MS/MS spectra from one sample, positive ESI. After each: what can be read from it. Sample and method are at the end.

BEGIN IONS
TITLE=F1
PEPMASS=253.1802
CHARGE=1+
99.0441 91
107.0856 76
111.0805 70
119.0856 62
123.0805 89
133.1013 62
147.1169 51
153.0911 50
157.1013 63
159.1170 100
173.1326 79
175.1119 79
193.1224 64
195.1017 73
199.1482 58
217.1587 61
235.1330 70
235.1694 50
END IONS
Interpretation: Ion formula C15H25O3+; adduct and structure open. (p = 1.00). Eluted at 462 s.
Peak assignments: 235.1694: C15H23O2+; 217.1587: C15H21O+; 199.1482: C15H19+; 195.1017: C11H15O3+; 193.1224: C12H17O2+; 175.1119: C12H15O+; 173.1326: C13H17+; 159.1170: C12H15+; 157.1013: C12H13+; 153.0911: C9H13O2+; 147.1169: C11H15+; 119.0856: C9H11+; 111.0805: C7H11O+; 107.0856: C8H11+; 99.0441: C5H7O2+

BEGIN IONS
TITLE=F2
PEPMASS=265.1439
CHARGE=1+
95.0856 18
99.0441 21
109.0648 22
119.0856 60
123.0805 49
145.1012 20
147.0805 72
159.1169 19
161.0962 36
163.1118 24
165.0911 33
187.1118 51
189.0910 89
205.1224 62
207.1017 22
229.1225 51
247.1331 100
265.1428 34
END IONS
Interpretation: Ion formula C15H21O4+; adduct and structure open. (p = 1.00). Eluted at 462 s.
Peak assignments: 265.1428: precursor; 247.1331: C15H19O3+; 229.1225: C15H17O2+; 207.1017: C12H15O3+; 205.1224: C13H17O2+; 189.0910: C12H13O2+; 187.1118: C13H15O+; 163.1118: C11H15O+; 161.0962: C11H13O+; 159.1169: C12H15+; 147.0805: C10H11O+; 119.0856: C9H11+; 109.0648: C7H9O+; 99.0441: C5H7O2+; 95.0856: C7H11+

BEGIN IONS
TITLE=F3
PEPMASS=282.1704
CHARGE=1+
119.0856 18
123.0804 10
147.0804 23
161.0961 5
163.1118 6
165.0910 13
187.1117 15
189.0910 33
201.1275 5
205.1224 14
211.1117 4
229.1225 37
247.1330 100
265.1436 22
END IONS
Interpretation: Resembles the [M+NH4]+ spectrum of 8-hydroxy-3-(4-oxopentyl)-3,4-dihydroisochromen-1-one (CC(=O)CCCC1Cc2cccc(O)c2C(=O)O1, m/z 266.1387); the precursor differs by +CH4. 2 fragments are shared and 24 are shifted. So [M+NH4]+ of C15H20O4. Treat the relationship as a lead only. Eluted at 462 s.
Peak assignments: 265.1436: C15H21O4+; 247.1330: C15H19O3+; 229.1225: C15H17O2+; 211.1117: C15H15O+; 205.1224: C13H17O2+; 201.1275: C14H17O+; 189.0910: C12H13O2+; 187.1117: C13H15O+; 161.0961: C11H13O+; 147.0804: C10H11O+

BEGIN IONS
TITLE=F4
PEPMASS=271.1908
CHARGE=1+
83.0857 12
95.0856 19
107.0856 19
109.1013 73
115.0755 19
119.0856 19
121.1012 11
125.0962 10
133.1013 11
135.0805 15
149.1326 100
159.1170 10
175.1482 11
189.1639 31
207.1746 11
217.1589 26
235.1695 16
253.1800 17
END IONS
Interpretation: Ion C15H27O4+, likely [M+H]+ of C15H26O4; structure open. (p = 0.92). Eluted at 463 s.
Peak assignments: 253.1800: C15H25O3+; 235.1695: C15H23O2+; 217.1589: C15H21O+; 207.1746: C14H23O+; 189.1639: C14H21+; 175.1482: C13H19+; 159.1170: C12H15+; 149.1326: C11H17+; 119.0856: C9H11+; 115.0755: C6H11O2+; 109.1013: C8H13+; 107.0856: C8H11+; 95.0856: C7H11+; 83.0857: C6H11+

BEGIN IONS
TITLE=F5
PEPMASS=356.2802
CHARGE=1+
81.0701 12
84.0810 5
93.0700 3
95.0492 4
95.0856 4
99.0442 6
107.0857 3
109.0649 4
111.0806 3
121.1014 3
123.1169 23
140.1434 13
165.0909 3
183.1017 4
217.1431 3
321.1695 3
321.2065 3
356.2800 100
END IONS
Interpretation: Ion formula probably C20H38NO4+. (p = 0.81). Eluted at 465 s.
Peak assignments: 356.2800: precursor; 217.1431: C11H21O4+; 183.1017: C10H15O3+; 140.1434: C9H18N+; 123.1169: C9H15+; 111.0806: C7H11O+; 109.0649: C7H9O+; 107.0857: C8H11+; 99.0442: C5H7O2+; 95.0856: C7H11+; 95.0492: C6H7O+; 93.0700: C7H9+; 84.0810: C5H10N+; 81.0701: C6H9+

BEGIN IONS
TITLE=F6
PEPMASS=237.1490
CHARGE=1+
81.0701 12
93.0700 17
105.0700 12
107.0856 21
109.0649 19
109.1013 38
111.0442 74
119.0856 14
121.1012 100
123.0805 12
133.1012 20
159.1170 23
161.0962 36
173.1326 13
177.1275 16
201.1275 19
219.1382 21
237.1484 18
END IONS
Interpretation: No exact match. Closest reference: 7-methylidene-10-oxo-4-propan-2-ylundec-5-enoic acid, C=C(C=CC(CCC(=O)O)C(C)C)CCC(C)=O ([M+H]+ 253.1798), shifted by -16.0313 (-CH4). (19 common, 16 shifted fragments) Formula C14H20O3, [M+H]+. The link is tentative. Eluted at 466 s.
Peak assignments: 237.1484: precursor; 219.1382: C14H19O2+; 201.1275: C14H17O+; 177.1275: C12H17O+; 173.1326: C13H17+; 161.0962: C11H13O+; 159.1170: C12H15+; 119.0856: C9H11+; 111.0442: C6H7O2+; 109.1013: C8H13+; 109.0649: C7H9O+; 107.0856: C8H11+; 105.0700: C8H9+; 93.0700: C7H9+; 81.0701: C6H9+

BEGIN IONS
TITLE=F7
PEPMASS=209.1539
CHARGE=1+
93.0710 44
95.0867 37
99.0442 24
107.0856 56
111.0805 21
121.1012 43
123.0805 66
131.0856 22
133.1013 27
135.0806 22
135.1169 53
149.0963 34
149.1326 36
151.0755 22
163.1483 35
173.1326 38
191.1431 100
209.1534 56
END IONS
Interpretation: Ion formula C13H21O2+; adduct and structure open. (p = 1.00). Eluted at 467 s.
Peak assignments: 209.1534: precursor; 191.1431: C13H19O+; 173.1326: C13H17+; 163.1483: C12H19+; 151.0755: C9H11O2+; 149.1326: C11H17+; 135.1169: C10H15+; 131.0856: C10H11+; 111.0805: C7H11O+; 107.0856: C8H11+; 99.0442: C5H7O2+

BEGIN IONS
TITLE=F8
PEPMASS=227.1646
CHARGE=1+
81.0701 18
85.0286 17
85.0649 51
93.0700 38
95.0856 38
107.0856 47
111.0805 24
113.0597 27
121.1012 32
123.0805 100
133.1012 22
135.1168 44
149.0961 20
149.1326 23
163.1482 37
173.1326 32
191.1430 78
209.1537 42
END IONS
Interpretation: Ion formula C13H23O3+; adduct and structure open. (p = 1.00). Eluted at 468 s.
Peak assignments: 209.1537: C13H21O2+; 191.1430: C13H19O+; 173.1326: C13H17+; 163.1482: C12H19+; 149.1326: C11H17+; 135.1168: C10H15+; 113.0597: C6H9O2+; 111.0805: C7H11O+; 107.0856: C8H11+; 95.0856: C7H11+; 93.0700: C7H9+; 85.0649: C5H9O+; 85.0286: C4H5O2+; 81.0701: C6H9+

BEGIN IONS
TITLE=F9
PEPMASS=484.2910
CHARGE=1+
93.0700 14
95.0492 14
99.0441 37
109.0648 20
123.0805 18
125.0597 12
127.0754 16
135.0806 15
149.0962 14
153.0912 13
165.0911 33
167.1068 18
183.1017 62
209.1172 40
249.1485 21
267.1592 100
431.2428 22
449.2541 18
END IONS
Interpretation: Ion C25H42NO8+, likely [M+NH4]+ of C25H38O8; structure open. (p = 0.97). Eluted at 468 s.
Peak assignments: 449.2541: C25H37O7+; 431.2428: C25H35O6+; 267.1592: C15H23O4+; 249.1485: C15H21O3+; 209.1172: C12H17O3+; 183.1017: C10H15O3+; 167.1068: C10H15O2+; 153.0912: C9H13O2+; 125.0597: C7H9O2+; 109.0648: C7H9O+; 99.0441: C5H7O2+; 95.0492: C6H7O+; 93.0700: C7H9+

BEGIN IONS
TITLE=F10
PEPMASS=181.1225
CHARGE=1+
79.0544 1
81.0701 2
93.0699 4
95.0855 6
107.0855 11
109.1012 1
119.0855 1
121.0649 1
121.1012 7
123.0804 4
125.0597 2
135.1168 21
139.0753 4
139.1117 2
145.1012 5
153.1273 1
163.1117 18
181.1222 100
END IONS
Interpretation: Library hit: Dihydroactinidiolide; C11H16O2; [M+H]+; CC1(C)CCCC2(C)OC(=O)C=C12. Class: Organoheterocyclic compounds > Benzofurans. Eluted at 473 s.
Peak assignments: 181.1222: precursor; 163.1117: C11H15O+; 153.1273: C10H17O+; 139.0753: C8H11O2+; 135.1168: C10H15+; 125.0597: C7H9O2+; 121.0649: C8H9O+; 119.0855: C9H11+; 109.1012: C8H13+; 107.0855: C8H11+; 95.0855: C7H11+; 93.0699: C7H9+; 81.0701: C6H9+; 79.0544: C6H7+

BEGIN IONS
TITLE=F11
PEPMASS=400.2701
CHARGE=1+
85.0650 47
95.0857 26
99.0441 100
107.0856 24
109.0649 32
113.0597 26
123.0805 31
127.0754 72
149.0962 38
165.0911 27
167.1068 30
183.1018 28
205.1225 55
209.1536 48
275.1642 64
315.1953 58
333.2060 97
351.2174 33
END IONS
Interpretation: Ion C21H38NO6+, likely [M+NH4]+ of C21H34O6; structure open. (p = 0.97). Eluted at 473 s.
Peak assignments: 351.2174: C20H31O5+; 333.2060: C20H29O4+; 315.1953: C20H27O3+; 209.1536: C13H21O2+; 205.1225: C13H17O2+; 183.1018: C10H15O3+; 167.1068: C10H15O2+; 113.0597: C6H9O2+; 109.0649: C7H9O+; 107.0856: C8H11+; 99.0441: C5H7O2+; 95.0857: C7H11+; 85.0650: C5H9O+

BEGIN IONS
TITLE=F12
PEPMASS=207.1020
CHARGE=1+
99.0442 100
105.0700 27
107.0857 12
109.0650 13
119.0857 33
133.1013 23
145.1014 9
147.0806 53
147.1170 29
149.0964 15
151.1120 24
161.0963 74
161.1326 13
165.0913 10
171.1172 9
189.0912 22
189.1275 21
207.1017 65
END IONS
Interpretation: Ion formula C12H15O3+; adduct and structure open. (p = 1.00). Eluted at 475 s.
Peak assignments: 207.1017: precursor; 189.0912: C12H13O2+; 161.0963: C11H13O+; 151.1120: C10H15O+; 147.0806: C10H11O+; 119.0857: C9H11+; 109.0650: C7H9O+; 107.0857: C8H11+; 105.0700: C8H9+; 99.0442: C5H7O2+

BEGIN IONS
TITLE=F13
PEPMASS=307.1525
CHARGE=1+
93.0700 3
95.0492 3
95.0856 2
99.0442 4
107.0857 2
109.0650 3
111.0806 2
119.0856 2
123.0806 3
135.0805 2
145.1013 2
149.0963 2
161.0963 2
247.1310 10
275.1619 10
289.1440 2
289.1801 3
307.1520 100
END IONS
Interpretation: Ion C15H24NaO5+, likely [M+Na]+ of C15H24O5; structure open. (p = 0.94). Eluted at 477 s.
Peak assignments: 307.1520: precursor; 247.1310: C13H20NaO3+; 161.0963: C11H13O+; 119.0856: C9H11+; 111.0806: C7H11O+; 109.0650: C7H9O+; 107.0857: C8H11+; 99.0442: C5H7O2+; 95.0856: C7H11+; 95.0492: C6H7O+; 93.0700: C7H9+

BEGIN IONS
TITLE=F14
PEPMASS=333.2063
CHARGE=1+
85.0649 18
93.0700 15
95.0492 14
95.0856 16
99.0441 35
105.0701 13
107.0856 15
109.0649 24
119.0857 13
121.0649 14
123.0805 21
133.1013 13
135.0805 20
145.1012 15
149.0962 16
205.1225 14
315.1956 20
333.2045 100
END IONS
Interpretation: Ion formula C20H29O4+; adduct and structure open. (p = 1.00). Eluted at 479 s.
Peak assignments: 333.2045: precursor; 315.1956: C20H27O3+; 205.1225: C13H17O2+; 121.0649: C8H9O+; 119.0857: C9H11+; 109.0649: C7H9O+; 107.0856: C8H11+; 105.0701: C8H9+; 99.0441: C5H7O2+; 95.0856: C7H11+; 95.0492: C6H7O+; 93.0700: C7H9+; 85.0649: C5H9O+

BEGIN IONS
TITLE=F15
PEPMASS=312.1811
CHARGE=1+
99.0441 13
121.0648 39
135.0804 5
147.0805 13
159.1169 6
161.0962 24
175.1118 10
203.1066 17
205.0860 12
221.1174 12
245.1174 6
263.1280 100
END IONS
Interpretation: Ion formula C16H26NO5+; adduct and structure open. (p = 1.00). Eluted at 480 s.
Peak assignments: 263.1280: C15H19O4+; 245.1174: C15H17O3+; 221.1174: C13H17O3+; 203.1066: C13H15O2+; 175.1118: C12H15O+; 161.0962: C11H13O+; 159.1169: C12H15+; 147.0805: C10H11O+; 121.0648: C8H9O+; 99.0441: C5H7O2+

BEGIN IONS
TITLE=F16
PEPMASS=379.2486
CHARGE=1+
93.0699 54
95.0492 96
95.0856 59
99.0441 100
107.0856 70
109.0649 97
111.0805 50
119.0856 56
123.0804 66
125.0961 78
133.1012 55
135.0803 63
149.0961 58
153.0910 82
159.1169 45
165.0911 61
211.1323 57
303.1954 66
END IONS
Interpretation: Ion formula C22H35O5+; adduct and structure open. (p = 1.00). Eluted at 482 s.
Peak assignments: 303.1954: C19H27O3+; 211.1323: C12H19O3+; 159.1169: C12H15+; 153.0910: C9H13O2+; 119.0856: C9H11+; 111.0805: C7H11O+; 109.0649: C7H9O+; 107.0856: C8H11+; 99.0441: C5H7O2+; 95.0856: C7H11+; 95.0492: C6H7O+; 93.0699: C7H9+

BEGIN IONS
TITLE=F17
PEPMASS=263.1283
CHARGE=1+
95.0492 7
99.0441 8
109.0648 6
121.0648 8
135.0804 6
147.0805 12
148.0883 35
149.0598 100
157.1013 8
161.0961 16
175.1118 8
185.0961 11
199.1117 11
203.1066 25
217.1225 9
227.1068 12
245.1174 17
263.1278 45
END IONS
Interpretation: Ion formula C15H19O4+; adduct and structure open. (p = 1.00) May be an in-source fragment of F15. Eluted at 482 s.
Peak assignments: 263.1278: precursor; 245.1174: C15H17O3+; 227.1068: C15H15O2+; 217.1225: C14H17O2+; 203.1066: C13H15O2+; 199.1117: C14H15O+; 185.0961: C13H13O+; 175.1118: C12H15O+; 161.0961: C11H13O+; 157.1013: C12H13+; 149.0598: C9H9O2+; 148.0883: C10H12O+•; 147.0805: C10H11O+; 121.0648: C8H9O+; 109.0648: C7H9O+; 99.0441: C5H7O2+; 95.0492: C6H7O+

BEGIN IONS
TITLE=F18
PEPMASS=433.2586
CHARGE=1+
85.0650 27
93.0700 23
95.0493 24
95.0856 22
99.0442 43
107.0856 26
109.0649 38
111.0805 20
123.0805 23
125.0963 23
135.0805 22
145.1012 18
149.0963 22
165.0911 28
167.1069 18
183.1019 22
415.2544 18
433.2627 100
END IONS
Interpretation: Ion formula C25H37O6+; adduct and structure open. (p = 0.91). Eluted at 483 s.
Peak assignments: 433.2627: precursor; 183.1019: C10H15O3+; 167.1069: C10H15O2+; 111.0805: C7H11O+; 109.0649: C7H9O+; 107.0856: C8H11+; 99.0442: C5H7O2+; 95.0856: C7H11+; 95.0493: C6H7O+; 93.0700: C7H9+; 85.0650: C5H9O+

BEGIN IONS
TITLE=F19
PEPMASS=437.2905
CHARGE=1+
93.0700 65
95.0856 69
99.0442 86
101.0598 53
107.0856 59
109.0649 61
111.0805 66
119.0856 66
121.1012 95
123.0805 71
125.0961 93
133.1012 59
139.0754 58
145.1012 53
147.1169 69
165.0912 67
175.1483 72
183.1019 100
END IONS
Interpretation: Ion formula C25H41O6+; adduct and structure open. (p = 1.00). Eluted at 486 s.
Peak assignments: 183.1019: C10H15O3+; 175.1483: C13H19+; 147.1169: C11H15+; 139.0754: C8H11O2+; 119.0856: C9H11+; 111.0805: C7H11O+; 109.0649: C7H9O+; 107.0856: C8H11+; 101.0598: C5H9O2+; 99.0442: C5H7O2+; 95.0856: C7H11+; 93.0700: C7H9+

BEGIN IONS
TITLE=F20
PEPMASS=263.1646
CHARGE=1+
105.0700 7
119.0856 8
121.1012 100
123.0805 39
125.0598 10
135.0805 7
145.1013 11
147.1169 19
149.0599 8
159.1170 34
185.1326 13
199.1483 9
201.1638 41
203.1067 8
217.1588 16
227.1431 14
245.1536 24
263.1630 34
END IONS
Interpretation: Ion formula C16H23O3+; adduct and structure open. (p = 1.00). Eluted at 486 s.
Peak assignments: 263.1630: precursor; 245.1536: C16H21O2+; 227.1431: C16H19O+; 217.1588: C15H21O+; 203.1067: C13H15O2+; 201.1638: C15H21+; 199.1483: C15H19+; 185.1326: C14H17+; 159.1170: C12H15+; 149.0599: C9H9O2+; 147.1169: C11H15+; 125.0598: C7H9O2+; 119.0856: C9H11+; 105.0700: C8H9+

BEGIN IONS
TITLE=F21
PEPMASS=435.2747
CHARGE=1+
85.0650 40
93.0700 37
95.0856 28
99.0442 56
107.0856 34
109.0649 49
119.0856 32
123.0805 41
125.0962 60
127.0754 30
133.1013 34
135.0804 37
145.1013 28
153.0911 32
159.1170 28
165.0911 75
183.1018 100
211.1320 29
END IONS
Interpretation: Ion formula C25H39O6+; adduct and structure open. (p = 0.99). Eluted at 486 s.
Peak assignments: 211.1320: C12H19O3+; 183.1018: C10H15O3+; 159.1170: C12H15+; 153.0911: C9H13O2+; 119.0856: C9H11+; 109.0649: C7H9O+; 107.0856: C8H11+; 99.0442: C5H7O2+; 95.0856: C7H11+; 93.0700: C7H9+; 85.0650: C5H9O+

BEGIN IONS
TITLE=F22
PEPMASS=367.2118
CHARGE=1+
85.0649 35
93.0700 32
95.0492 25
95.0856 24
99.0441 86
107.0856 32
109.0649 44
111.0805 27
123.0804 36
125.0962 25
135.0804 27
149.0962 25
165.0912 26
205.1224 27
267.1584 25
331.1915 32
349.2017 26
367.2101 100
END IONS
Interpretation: Ion formula C20H31O6+; adduct and structure open. (p = 0.97). Eluted at 486 s.
Peak assignments: 367.2101: precursor; 349.2017: C20H29O5+; 331.1915: C20H27O4+; 267.1584: C15H23O4+; 205.1224: C13H17O2+; 111.0805: C7H11O+; 109.0649: C7H9O+; 107.0856: C8H11+; 99.0441: C5H7O2+; 95.0856: C7H11+; 95.0492: C6H7O+; 93.0700: C7H9+; 85.0649: C5H9O+

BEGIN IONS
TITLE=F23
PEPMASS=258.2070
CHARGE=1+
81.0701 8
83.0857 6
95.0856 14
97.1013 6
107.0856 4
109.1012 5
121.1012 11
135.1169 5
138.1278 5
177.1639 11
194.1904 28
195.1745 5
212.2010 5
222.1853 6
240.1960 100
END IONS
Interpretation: Ion C14H28NO3+, likely [M+H]+ of C14H27NO3; structure open. Class: Fatty Acyls. (p = 1.00). Eluted at 487 s.
Chance of each structure for C14H27NO3 [M+H]+: 14-amino-14-oxotetradecanoic acid, NC(=O)CCCCCCCCCCCCC(=O)O (in silico): 0.12; 14-amino-7-oxotetradecanoic acid, NCCCCCCCC(=O)CCCCCC(=O)O: 0.06; other: 0.82
Peak assignments: 240.1960: C14H26NO2+; 222.1853: C14H24NO+; 212.2010: C13H26NO+; 195.1745: C13H23O+; 194.1904: C13H24N+; 177.1639: C13H21+; 138.1278: C9H16N+; 135.1169: C10H15+; 109.1012: C8H13+; 107.0856: C8H11+; 97.1013: C7H13+; 95.0856: C7H11+; 83.0857: C6H11+; 81.0701: C6H9+

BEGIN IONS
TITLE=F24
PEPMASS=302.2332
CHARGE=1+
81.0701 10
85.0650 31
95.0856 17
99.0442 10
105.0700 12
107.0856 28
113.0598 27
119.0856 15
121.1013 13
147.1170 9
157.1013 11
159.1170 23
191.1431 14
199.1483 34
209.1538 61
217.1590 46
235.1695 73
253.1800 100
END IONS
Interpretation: Ion formula C16H32NO4+; adduct and structure open. (p = 0.99). Eluted at 490 s.
Peak assignments: 253.1800: C15H25O3+; 235.1695: C15H23O2+; 217.1590: C15H21O+; 209.1538: C13H21O2+; 199.1483: C15H19+; 191.1431: C13H19O+; 159.1170: C12H15+; 157.1013: C12H13+; 147.1170: C11H15+; 119.0856: C9H11+; 113.0598: C6H9O2+; 107.0856: C8H11+; 105.0700: C8H9+; 99.0442: C5H7O2+; 95.0856: C7H11+; 85.0650: C5H9O+; 81.0701: C6H9+

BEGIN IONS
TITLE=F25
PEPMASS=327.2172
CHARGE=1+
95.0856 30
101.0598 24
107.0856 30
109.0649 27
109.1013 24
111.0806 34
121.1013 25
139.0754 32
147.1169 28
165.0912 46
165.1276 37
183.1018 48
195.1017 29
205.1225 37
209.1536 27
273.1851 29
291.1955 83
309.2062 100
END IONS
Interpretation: Ion formula C18H31O5+; adduct and structure open. (p = 1.00). Eluted at 492 s.
Peak assignments: 309.2062: C18H29O4+; 291.1955: C18H27O3+; 273.1851: C18H25O2+; 209.1536: C13H21O2+; 195.1017: C11H15O3+; 183.1018: C10H15O3+; 165.1276: C11H17O+; 147.1169: C11H15+; 139.0754: C8H11O2+; 111.0806: C7H11O+; 109.1013: C8H13+; 109.0649: C7H9O+; 107.0856: C8H11+; 101.0598: C5H9O2+; 95.0856: C7H11+

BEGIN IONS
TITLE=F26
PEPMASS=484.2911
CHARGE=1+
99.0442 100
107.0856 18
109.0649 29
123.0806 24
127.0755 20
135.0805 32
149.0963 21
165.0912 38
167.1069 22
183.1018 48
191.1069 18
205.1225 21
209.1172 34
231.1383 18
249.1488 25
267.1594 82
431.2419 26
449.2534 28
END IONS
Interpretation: Ion C25H42NO8+, likely [M+NH4]+ of C25H38O8; structure open. (p = 0.96). Eluted at 493 s.
Peak assignments: 449.2534: C25H37O7+; 431.2419: C25H35O6+; 267.1594: C15H23O4+; 249.1488: C15H21O3+; 231.1383: C15H19O2+; 209.1172: C12H17O3+; 205.1225: C13H17O2+; 191.1069: C12H15O2+; 183.1018: C10H15O3+; 167.1069: C10H15O2+; 109.0649: C7H9O+; 107.0856: C8H11+; 99.0442: C5H7O2+

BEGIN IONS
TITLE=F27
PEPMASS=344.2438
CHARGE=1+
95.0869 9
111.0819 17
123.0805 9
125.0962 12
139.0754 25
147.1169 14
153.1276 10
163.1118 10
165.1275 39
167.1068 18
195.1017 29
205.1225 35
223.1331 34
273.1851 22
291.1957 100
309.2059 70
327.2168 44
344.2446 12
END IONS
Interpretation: Ion C18H34NO5+, likely [M+NH4]+ of C18H30O5; structure open. (p = 0.99). Eluted at 497 s.
Peak assignments: 344.2446: precursor; 327.2168: C18H31O5+; 309.2059: C18H29O4+; 291.1957: C18H27O3+; 273.1851: C18H25O2+; 167.1068: C10H15O2+; 165.1275: C11H17O+; 163.1118: C11H15O+; 153.1276: C10H17O+; 147.1169: C11H15+; 139.0754: C8H11O2+

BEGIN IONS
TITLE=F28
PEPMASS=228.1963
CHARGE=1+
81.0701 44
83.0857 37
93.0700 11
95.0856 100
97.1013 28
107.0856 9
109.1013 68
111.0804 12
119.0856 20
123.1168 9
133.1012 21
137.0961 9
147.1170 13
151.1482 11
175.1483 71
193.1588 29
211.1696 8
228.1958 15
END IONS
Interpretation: Ion formula C13H26NO2+; adduct and structure open. (p = 1.00). Eluted at 499 s.
Peak assignments: 228.1958: precursor; 211.1696: C13H23O2+; 193.1588: C13H21O+; 175.1483: C13H19+; 151.1482: C11H19+; 147.1170: C11H15+; 123.1168: C9H15+; 119.0856: C9H11+; 111.0804: C7H11O+; 109.1013: C8H13+; 107.0856: C8H11+; 97.1013: C7H13+; 95.0856: C7H11+; 93.0700: C7H9+; 83.0857: C6H11+; 81.0701: C6H9+

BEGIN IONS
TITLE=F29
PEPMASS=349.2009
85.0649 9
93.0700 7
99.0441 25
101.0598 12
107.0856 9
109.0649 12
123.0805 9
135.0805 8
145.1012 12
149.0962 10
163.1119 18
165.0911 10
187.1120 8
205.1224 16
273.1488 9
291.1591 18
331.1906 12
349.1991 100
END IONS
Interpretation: Not annotated. Eluted at 500 s.

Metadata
MS platform: Q Exactive
Sample metadata: run type: blank
Title: DOM - Patagonia Fjord
MassIVE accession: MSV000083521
